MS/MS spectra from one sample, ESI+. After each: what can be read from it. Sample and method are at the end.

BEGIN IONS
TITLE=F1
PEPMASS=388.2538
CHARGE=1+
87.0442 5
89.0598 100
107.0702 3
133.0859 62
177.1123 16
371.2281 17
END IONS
[M+NH4]+ of C16H34O9: Octaethylene glycol, OCCOCCOCCOCCOCCOCCOCCOCCO. Likely class: Organooxygen compounds. Elutes at 7.2 min.
Fragment ions: 371.2281 C16H35O9+ | 177.1123 C8H17O4+ from *CCOCCOCCOCCO | 133.0859 C6H13O3+ from *CCOCCOCCO | 89.0598 C4H9O2+ from *CCOCCO | 87.0442 C4H7O2+
Candidates for C16H34O9 [M+NH4]+, with the chance of each: Octaethylene glycol, OCCOCCOCCOCCOCCOCCOCCOCCO (0.90) | not listed (0.10)

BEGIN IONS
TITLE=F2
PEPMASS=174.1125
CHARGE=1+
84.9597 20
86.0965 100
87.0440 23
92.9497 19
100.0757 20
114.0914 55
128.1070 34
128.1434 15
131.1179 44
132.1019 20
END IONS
Ion C8H16NO3+, likely [M+H]+ of C8H15NO3; structure open. Elutes at 7.3 min.
Fragment ions: 132.1019 C6H14NO2+ | 128.1070 C7H14NO+ | 114.0914 C6H12NO+ | 100.0757 C5H10NO+ | 87.0440 C4H7O2+ | 86.0965 C5H12N+

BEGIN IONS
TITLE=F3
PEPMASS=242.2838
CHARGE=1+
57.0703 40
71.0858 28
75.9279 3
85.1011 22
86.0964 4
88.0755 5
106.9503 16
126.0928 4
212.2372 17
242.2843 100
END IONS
The ion is C16H36N+. Elutes at 7.5 min.
Fragment ions: 242.2843 precursor | 212.2372 C14H30N+ | 86.0964 C5H12N+ | 85.1011 C6H13+ | 71.0858 C5H11+ | 57.0703 C4H9+

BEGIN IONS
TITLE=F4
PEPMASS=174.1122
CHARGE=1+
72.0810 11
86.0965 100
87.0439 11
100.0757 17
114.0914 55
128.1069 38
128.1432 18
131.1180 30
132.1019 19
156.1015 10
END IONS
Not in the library, but it fragments like 3-hydroxypentanoyl valine (CCC(O)CC(=O)NC(C(=O)O)C(C)C) offset by -44.0262 = -C2H4O. 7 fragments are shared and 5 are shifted. Formula C8H15NO3, [M+H]+. The link is tentative. Elutes at 7.8 min.
Fragment ions: 156.1015 C8H14NO2+ | 132.1019 C6H14NO2+ | 128.1069 C7H14NO+ | 114.0914 C6H12NO+ | 100.0757 C5H10NO+ | 87.0439 C4H7O2+ | 86.0965 C5H12N+ | 72.0810 C4H10N+

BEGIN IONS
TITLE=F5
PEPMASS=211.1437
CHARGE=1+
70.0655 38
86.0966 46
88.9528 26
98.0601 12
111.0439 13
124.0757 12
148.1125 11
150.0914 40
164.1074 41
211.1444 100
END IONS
The ion is C11H19N2O2+. Elutes at 7.9 min.
Fragment ions: 211.1444 precursor | 164.1074 C10H14NO+ | 150.0914 C9H12NO+ | 148.1125 C10H14N+ | 124.0757 C7H10NO+ | 111.0439 C6H7O2+ | 98.0601 C5H8NO+ | 86.0966 C5H12N+ | 70.0655 C4H8N+
Candidates for C11H18N2O2 [M+H]+, with the chance of each: Cyclo(proline-leucine), CC(C)CC1NC(=O)C2CCCN2C1=O (0.10) | not listed (0.90)

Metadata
Instrument: Q Exactive
Study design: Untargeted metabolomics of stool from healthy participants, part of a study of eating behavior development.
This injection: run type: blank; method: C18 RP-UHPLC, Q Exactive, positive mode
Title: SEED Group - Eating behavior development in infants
